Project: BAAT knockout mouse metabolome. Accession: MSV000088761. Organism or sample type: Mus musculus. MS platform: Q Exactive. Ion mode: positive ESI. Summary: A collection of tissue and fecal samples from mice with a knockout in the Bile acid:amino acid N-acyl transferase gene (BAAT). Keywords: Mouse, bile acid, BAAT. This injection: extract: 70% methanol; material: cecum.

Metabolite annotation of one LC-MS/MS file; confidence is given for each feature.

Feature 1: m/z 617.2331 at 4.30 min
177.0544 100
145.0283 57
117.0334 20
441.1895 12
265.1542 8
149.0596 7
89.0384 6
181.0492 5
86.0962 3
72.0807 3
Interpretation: Likely formula C30H36N2O12 ([M+H]+, ion C30H37N2O12+).
Structure candidates for C30H36N2O12 [M+H]+, most likely first: 0.15 COc1cc(C=CC(=O)NCCCCNC(=O)C=Cc2ccc(OC3OC(C(=O)O)C(O)C(O)C3O)c(OC)c2)ccc1O (in silico); 0.85 something else
Peak assignments: 89.0384 = C7H5+; 117.0334 = C8H5O+; 145.0283 = C9H5O2+; 149.0596 = C9H9O2+; 177.0544 = C10H9O3+; 181.0492 = C9H9O4+; 265.1542 = C14H21N2O3+; 441.1895 = C25H29O7+

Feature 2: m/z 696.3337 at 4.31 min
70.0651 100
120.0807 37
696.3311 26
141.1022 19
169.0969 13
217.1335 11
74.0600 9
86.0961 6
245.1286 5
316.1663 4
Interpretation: Likely formula C34H45N7O9 ([M+H]+, ion C34H46N7O9+).
Structure candidates for C34H45N7O9 [M+H]+, most likely first: 0.11 CC(N)C(=O)N1CCCC1C(=O)NC(Cc1ccccc1)C(=O)NC(C(=O)NC(CC(N)=O)C(=O)NC(Cc1ccccc1)C(=O)O)C(C)O (in silico); 0.89 something else
Peak assignments: 70.0651 = C4H8N+; 74.0600 = C3H8NO+; 86.0961 = C5H12N+; 120.0807 = C8H10N+; 141.1022 = C7H13N2O+; 169.0969 = C8H13N2O2+; 217.1335 = C13H17N2O+; 245.1286 = C14H17N2O2+; 696.3311 = precursor

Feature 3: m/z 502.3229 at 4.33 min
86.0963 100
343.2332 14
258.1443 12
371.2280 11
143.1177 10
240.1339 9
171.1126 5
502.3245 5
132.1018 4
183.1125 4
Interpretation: Likely formula C23H43N5O7 ([M+H]+, ion C23H44N5O7+).
Peak assignments: 86.0963 = C5H12N+; 132.1018 = C6H14NO2+; 143.1177 = C7H15N2O+; 171.1126 = C8H15N2O2+; 240.1339 = C11H18N3O3+; 258.1443 = C11H20N3O4+; 343.2332 = C16H31N4O4+; 371.2280 = C17H31N4O5+; 502.3245 = precursor

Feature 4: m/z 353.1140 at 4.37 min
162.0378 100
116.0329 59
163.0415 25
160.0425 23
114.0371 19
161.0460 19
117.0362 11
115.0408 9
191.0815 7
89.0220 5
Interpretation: Unknown.

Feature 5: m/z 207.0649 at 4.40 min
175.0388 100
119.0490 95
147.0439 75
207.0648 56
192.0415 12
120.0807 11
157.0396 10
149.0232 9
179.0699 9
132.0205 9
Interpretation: Precursor ion composition C11H11O4+; no structure assigned.
Peak assignments: 119.0490 = C8H7O+ (C3H4O3 lost); 147.0439 = C9H7O2+ (C2H4O2 lost); 149.0232 = C8H5O3+ (C3H6O lost); 175.0388 = C10H7O3+ (CH4O lost); 179.0699 = C10H11O3+ (CO lost); 192.0415 = C10H8O4+•; 207.0648 = precursor

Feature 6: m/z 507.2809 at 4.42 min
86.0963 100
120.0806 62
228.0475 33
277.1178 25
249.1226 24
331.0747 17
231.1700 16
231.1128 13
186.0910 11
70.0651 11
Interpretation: Likely formula C25H38N4O7 ([M+H]+, ion C25H39N4O7+).
Structure candidates for C25H38N4O7 [M+H]+, most likely first: 0.16 CCC(C)C(NC(=O)C(Cc1ccccc1)NC(=O)C(N)CCC(=O)O)C(=O)NC(C(=O)O)C(C)C (in silico); 0.04 CC(C)CC(NC(=O)C(Cc1ccccc1)NC(=O)C(N)CCC(=O)O)C(=O)NC(C(=O)O)C(C)C (in silico); 0.80 something else
Peak assignments: 70.0651 = C4H8N+; 86.0963 = C5H12N+; 120.0806 = C8H10N+; 186.0910 = C12H12NO+; 231.1128 = C13H15N2O2+; 231.1700 = C11H23N2O3+; 249.1226 = C13H17N2O3+; 277.1178 = C14H17N2O4+

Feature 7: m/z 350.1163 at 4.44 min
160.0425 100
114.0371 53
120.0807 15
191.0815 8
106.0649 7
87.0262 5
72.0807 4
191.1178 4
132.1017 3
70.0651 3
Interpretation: Likely formula C16H19N3O4S ([M+H]+, ion C16H20N3O4S+).
Structure candidates for C16H19N3O4S [M+H]+, most likely first: 0.30 Ampicillin, CC1(C)SC2C(NC(=O)C(N)c3ccccc3)C(=O)N2C1C(=O)O; 0.13 CC1(C)SC(C2NC(=O)C(c3ccccc3)NC2=O)NC1C(=O)O; 0.57 something else
Peak assignments: 87.0262 = C4H7S+; 106.0649 = C7H8N+; 114.0371 = C5H8NS+; 120.0807 = C8H10N+; 160.0425 = C6H10NO2S+; 191.0815 = C10H11N2O2+

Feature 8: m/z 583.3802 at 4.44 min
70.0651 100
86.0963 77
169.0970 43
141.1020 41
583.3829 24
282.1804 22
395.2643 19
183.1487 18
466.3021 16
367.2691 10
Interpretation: Likely formula C28H50N6O7 ([M+H]+, ion C28H51N6O7+). Class: Polypeptides.
Peak assignments: 70.0651 = C4H8N+; 86.0963 = C5H12N+; 141.1020 = C7H13N2O+; 169.0970 = C8H13N2O2+; 183.1487 = C10H19N2O+; 282.1804 = C14H24N3O3+; 395.2643 = C20H35N4O4+; 466.3021 = C23H40N5O5+; 583.3829 = precursor

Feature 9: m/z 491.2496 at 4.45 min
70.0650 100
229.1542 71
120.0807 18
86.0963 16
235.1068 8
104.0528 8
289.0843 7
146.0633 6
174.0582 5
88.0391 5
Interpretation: Likely formula C24H34N4O7 ([M+H]+, ion C24H35N4O7+).
Structure candidates for C24H34N4O7 [M+H]+, most likely first: 0.06 CCC(C)C(NC(=O)C1CCCN1C(=O)C(Cc1ccccc1)NC(=O)C(N)CC(=O)O)C(=O)O (in silico); 0.04 CC(C)CC(NC(=O)C1CCCN1C(=O)C(Cc1ccccc1)NC(=O)C(N)CC(=O)O)C(=O)O (in silico); 0.90 something else
Peak assignments: 70.0650 = C4H8N+; 86.0963 = C5H12N+; 88.0391 = C3H6NO2+; 120.0807 = C8H10N+; 229.1542 = C11H21N2O3+; 235.1068 = C12H15N2O3+

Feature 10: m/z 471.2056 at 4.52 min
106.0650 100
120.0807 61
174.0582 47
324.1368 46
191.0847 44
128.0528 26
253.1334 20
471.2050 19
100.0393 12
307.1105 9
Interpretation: Likely formula C24H30N4O4S ([M+H]+, ion C24H31N4O4S+). Class: Carboxylic acids and derivatives.
Structure candidates for C24H30N4O4S [M+H]+, most likely first: 0.21 CC1(C)SC(CNC(=O)C(NC(=O)C(N)Cc2ccccc2)c2ccccc2)NC1C(=O)O (in silico); 0.79 something else
Peak assignments: 100.0393 = C4H6NO2+; 106.0650 = C7H8N+; 120.0807 = C8H10N+; 128.0528 = C6H10NS+; 174.0582 = C7H12NO2S+; 471.2050 = precursor

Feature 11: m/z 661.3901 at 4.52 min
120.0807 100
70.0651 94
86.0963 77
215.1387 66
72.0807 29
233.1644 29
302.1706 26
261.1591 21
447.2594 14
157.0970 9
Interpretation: Likely formula C33H52N6O8 ([M+H]+, ion C33H53N6O8+). Class: Polypeptides.
Structure candidates for C33H52N6O8 [M+H]+, most likely first: 0.14 CC(C)CC(NC(=O)C(N)Cc1ccccc1)C(=O)NC(C(=O)NC(CO)C(=O)N1CCCC1C(=O)NC(C(=O)O)C(C)C)C(C)C (in silico); 0.86 something else
Peak assignments: 70.0651 = C4H8N+; 72.0807 = C4H10N+; 86.0963 = C5H12N+; 120.0807 = C8H10N+; 157.0970 = C7H13N2O2+; 215.1387 = C10H19N2O3+; 233.1644 = C14H21N2O+; 261.1591 = C15H21N2O2+; 302.1706 = C13H24N3O5+; 447.2594 = C23H35N4O5+

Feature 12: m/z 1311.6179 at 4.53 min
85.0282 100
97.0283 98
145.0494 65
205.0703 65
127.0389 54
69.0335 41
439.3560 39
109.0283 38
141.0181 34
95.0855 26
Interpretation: Composition C61H99O30+; not identified further.
Peak assignments: 69.0335 = C4H5O+; 85.0282 = C4H5O2+; 95.0855 = C7H11+; 97.0283 = C5H5O2+; 109.0283 = C6H5O2+; 127.0389 = C6H7O3+; 141.0181 = C6H5O4+; 145.0494 = C6H9O4+; 205.0703 = C8H13O6+; 439.3560 = C30H47O2+

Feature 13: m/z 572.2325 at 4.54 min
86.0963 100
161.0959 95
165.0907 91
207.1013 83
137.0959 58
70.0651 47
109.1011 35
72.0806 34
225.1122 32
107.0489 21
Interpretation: Composition C26H38NO13+; not identified further.
Peak assignments: 107.0489 = C7H7O+; 109.1011 = C8H13+; 137.0959 = C9H13O+; 161.0959 = C11H13O+; 165.0907 = C10H13O2+; 207.1013 = C12H15O3+; 225.1122 = C12H17O4+

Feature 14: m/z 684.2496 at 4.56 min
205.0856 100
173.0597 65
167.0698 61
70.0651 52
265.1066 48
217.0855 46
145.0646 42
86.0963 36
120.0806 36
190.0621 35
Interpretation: Composition C31H42NO16+; not identified further. Class: Lignan glycosides.
Peak assignments: 145.0646 = C10H9O+; 167.0698 = C9H11O3+; 173.0597 = C11H9O2+; 190.0621 = C11H10O3+•; 205.0856 = C12H13O3+; 217.0855 = C13H13O3+; 265.1066 = C14H17O5+

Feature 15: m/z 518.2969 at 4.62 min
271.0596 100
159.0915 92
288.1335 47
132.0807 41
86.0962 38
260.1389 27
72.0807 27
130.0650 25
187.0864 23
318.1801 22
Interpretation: Likely formula C26H39N5O6 ([M+H]+, ion C26H40N5O6+). Class: Polypeptides.
Structure candidates for C26H39N5O6 [M+H]+, most likely first: 0.11 CC(C)CC(NC(=O)C(NC(=O)C(Cc1c[nH]c2ccccc12)NC(=O)C(N)C(C)O)C(C)C)C(=O)O (in silico); 0.06 CCC(C)C(NC(=O)C(NC(=O)C(Cc1c[nH]c2ccccc12)NC(=O)C(N)C(C)O)C(C)C)C(=O)O (in silico); 0.83 something else
Peak assignments: 72.0807 = C4H10N+; 86.0962 = C5H12N+; 130.0650 = C9H8N+; 132.0807 = C9H10N+; 159.0915 = C10H11N2+; 187.0864 = C11H11N2O+; 260.1389 = C14H18N3O2+; 271.0596 = C15H11O5+; 288.1335 = C15H18N3O3+; 318.1801 = C17H24N3O3+

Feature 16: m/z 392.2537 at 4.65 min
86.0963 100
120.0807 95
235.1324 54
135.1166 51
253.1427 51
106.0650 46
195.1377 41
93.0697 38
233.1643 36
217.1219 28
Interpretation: Likely formula C21H33N3O4 ([M+H]+, ion C21H34N3O4+).
Peak assignments: 86.0963 = C5H12N+; 93.0697 = C7H9+; 106.0650 = C7H8N+; 120.0807 = C8H10N+; 135.1166 = C10H15+; 195.1377 = C12H19O2+; 217.1219 = C14H17O2+; 233.1643 = C14H21N2O+; 235.1324 = C14H19O3+; 253.1427 = C14H21O4+

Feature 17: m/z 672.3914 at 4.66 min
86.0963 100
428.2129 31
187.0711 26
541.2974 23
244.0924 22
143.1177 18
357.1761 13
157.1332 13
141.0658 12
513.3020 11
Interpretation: Likely formula C30H53N7O10 ([M+H]+, ion C30H54N7O10+).
Peak assignments: 86.0963 = C5H12N+; 141.0658 = C6H9N2O2+; 143.1177 = C7H15N2O+; 157.1332 = C8H17N2O+; 187.0711 = C7H11N2O4+; 244.0924 = C9H14N3O5+; 428.2129 = C18H30N5O7+; 513.3020 = C23H41N6O7+; 541.2974 = C24H41N6O8+

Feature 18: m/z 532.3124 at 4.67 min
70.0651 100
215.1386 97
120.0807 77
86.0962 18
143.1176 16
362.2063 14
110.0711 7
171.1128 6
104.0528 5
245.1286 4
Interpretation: Likely formula C27H41N5O6 ([M+H]+, ion C27H42N5O6+). Class: Polypeptides.
Structure candidates for C27H41N5O6 [M+H]+, most likely first: 0.18 CCC(C)C(NC(=O)CN)C(=O)NC(Cc1ccccc1)C(=O)N1CCCC1C(=O)NC(C(=O)O)C(C)C (in silico); 0.82 something else
Peak assignments: 70.0651 = C4H8N+; 86.0962 = C5H12N+; 110.0711 = C5H8N3+; 120.0807 = C8H10N+; 143.1176 = C7H15N2O+; 171.1128 = C8H15N2O2+; 215.1386 = C10H19N2O3+; 245.1286 = C14H17N2O2+; 362.2063 = C19H28N3O4+

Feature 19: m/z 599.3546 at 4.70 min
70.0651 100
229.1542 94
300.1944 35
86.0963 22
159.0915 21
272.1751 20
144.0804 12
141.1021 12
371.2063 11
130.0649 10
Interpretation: Likely formula C31H46N6O6 ([M+H]+, ion C31H47N6O6+). Class: Polypeptides.
Peak assignments: 70.0651 = C4H8N+; 86.0963 = C5H12N+; 130.0649 = C9H8N+; 141.1021 = C7H13N2O+; 144.0804 = C10H10N+; 159.0915 = C10H11N2+; 229.1542 = C11H21N2O3+; 272.1751 = C16H22N3O+; 371.2063 = C20H27N4O3+

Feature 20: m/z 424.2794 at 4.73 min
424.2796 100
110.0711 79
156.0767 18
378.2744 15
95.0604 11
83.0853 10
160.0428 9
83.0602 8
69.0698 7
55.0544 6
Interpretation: Likely formula C22H37N3O5 ([M+H]+, ion C22H38N3O5+). Class: Carboxylic acids and derivatives.
Structure candidates for C22H37N3O5 [M+H]+, most likely first: 0.18 O=C(O)CCCCCCCCCCCCCCC(=O)NC(Cc1cnc[nH]1)C(=O)O (in silico); 0.82 something else
Peak assignments: 55.0544 = C4H7+; 69.0698 = C5H9+; 83.0602 = C4H7N2+; 83.0853 = C6H11+; 95.0604 = C5H7N2+; 110.0711 = C5H8N3+; 156.0767 = C6H10N3O2+; 378.2744 = C21H36N3O3+ (CH2O2 lost); 424.2796 = precursor
